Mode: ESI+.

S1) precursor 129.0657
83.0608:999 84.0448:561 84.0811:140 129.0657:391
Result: Ion formula C5H9N2O2+; adduct and structure open. Class: Carboxylic acids and derivatives. Elutes at 0.3 min.
Peak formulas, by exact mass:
  83.0608 C4H7N2+ (CH2O2 lost)
  84.0448 C4H6NO+ (CH3NO lost)
  129.0657 C5H9N2O2+ (precursor)
Structure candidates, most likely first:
  Glutamine, NC(=O)CCC(N)C(=O)O as [M+H-H2O]+ 0.30
  2-Amino-4-cyanobutanoic acid, N#CCCC(N)C(=O)O as [M+H]+ 0.17
  5-amino-3,4-dihydro-2H-pyrrole-2-carboxylic acid, NC1=NC(C(=O)O)CC1 as [M+H]+ 0.06
  not listed 0.47

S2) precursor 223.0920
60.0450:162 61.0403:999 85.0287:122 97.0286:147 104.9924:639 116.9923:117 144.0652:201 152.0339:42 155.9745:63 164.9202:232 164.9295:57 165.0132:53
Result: Likely formula C7H14N2O6 ([M+H]+, ion C7H15N2O6+). Class: Organooxygen compounds. Elutes at 0.3 min.
Peak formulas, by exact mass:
  60.0450 C2H6NO+
  85.0287 C4H5O2+
  97.0286 C5H5O2+
  116.9923 C2HN2O4+
  144.0652 C6H10NO3+ (CH5NO3 lost)
  152.0339 C7H6NO3+ (H9NO3 lost)
  165.0132 C3H5N2O6+ (C4H10 lost)
Structure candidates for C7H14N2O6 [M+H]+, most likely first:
  NC(=O)NC1OC(CO)C(O)C(O)C1O 0.49
  not listed 0.51

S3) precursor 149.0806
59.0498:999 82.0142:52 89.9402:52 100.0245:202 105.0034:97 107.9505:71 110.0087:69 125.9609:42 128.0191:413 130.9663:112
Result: Likely formula C6H12O4 ([M+H]+, ion C6H13O4+). Elutes at 0.6 min.
Peak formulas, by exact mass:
  59.0498 C3H7O+ (C3H6O3 lost)

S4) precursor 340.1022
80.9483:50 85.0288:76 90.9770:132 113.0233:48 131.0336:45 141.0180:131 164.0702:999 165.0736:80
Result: Likely formula C15H17NO8 ([M+H]+, ion C15H18NO8+). Class: Organooxygen compounds. Elutes at 2.4 min.
Peak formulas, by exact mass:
  85.0288 C4H5O2+
  113.0233 C5H5O3+
  131.0336 C5H7O4+
  141.0180 C6H5O4+
  164.0702 C9H10NO2+
Structure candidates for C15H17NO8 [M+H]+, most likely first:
  O=C1CCc2cc(OC3OC(C(=O)O)C(O)C(O)C3O)ccc2N1 0.29
  C=CC(=O)Nc1ccc(OC2OC(C(=O)O)C(O)C(O)C2O)cc1 0.04
  5-Hydroxy-6-methoxyindole glucuronide, COc1cc2[nH]ccc2cc1OC1OC(C(=O)O)C(O)C(O)C1O 0.04
  not listed 0.63

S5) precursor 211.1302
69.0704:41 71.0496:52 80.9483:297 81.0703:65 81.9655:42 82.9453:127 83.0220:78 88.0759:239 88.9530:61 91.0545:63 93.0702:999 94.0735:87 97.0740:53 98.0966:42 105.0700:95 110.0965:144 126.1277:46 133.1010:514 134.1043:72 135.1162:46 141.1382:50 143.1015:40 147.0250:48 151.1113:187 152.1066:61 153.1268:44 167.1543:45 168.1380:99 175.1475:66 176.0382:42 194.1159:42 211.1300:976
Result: Likely formula C10H20O3 ([M+Na]+, ion C10H20NaO3+). Another ion of the same compound would help confirm this. Elutes at 2.6 min.
Peak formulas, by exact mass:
  69.0704 C5H9+
  71.0496 C4H7O+
  81.0703 C6H9+
  91.0545 C7H7+
  93.0702 C7H9+
  105.0700 C8H9+
  133.1010 C10H13+ (H7NaO3 lost)
  135.1162 C10H15+ (H5NaO3 lost)
  151.1113 C10H15O+ (H5NaO2 lost)
  153.1268 C10H17O+ (H3NaO2 lost)
  211.1300 C10H20NaO3+ (precursor)

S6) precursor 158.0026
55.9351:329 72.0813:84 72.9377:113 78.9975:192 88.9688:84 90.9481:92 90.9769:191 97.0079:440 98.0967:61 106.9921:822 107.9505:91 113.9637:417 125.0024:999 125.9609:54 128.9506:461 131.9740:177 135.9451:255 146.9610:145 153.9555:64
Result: Unknown. Elutes at 2.6 min.

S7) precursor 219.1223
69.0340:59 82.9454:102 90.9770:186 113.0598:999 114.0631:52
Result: Likely formula C10H18O5 ([M+H]+, ion C10H19O5+). Elutes at 2.7 min.
Peak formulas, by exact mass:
  69.0340 C4H5O+
  113.0598 C6H9O2+
Structure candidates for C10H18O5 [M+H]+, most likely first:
  2-[2-(2-hydroxyethoxy)ethoxy]ethyl 2-methylprop-2-enoate, C=C(C)C(=O)OCCOCCOCCO 0.08
  O=C(OCCOCCOCCO)C1CC1 (in silico) 0.03
  not listed 0.89

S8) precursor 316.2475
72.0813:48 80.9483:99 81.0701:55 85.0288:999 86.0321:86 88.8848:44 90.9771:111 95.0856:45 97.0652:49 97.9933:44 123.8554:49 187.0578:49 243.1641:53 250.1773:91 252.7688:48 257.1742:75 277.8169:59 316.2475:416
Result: Ion formula C17H34NO4+; adduct and structure open. Class: Fatty Acyls. Elutes at 4.1 min.
Peak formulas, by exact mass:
  72.0813 C4H10N+
  81.0701 C6H9+
  85.0288 C4H5O2+
  95.0856 C7H11+
  97.0652 C6H9O+
  257.1742 C14H25O4+ (C3H9N lost)
  316.2475 C17H34NO4+ (precursor)

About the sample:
Organism or sample type: Homo sapiens
Instrument: Q Exactive
Study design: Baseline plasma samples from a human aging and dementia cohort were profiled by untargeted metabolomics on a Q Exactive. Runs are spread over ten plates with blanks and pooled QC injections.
This injection: material: blood plasma
Data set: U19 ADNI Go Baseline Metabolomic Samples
Keywords: plasma
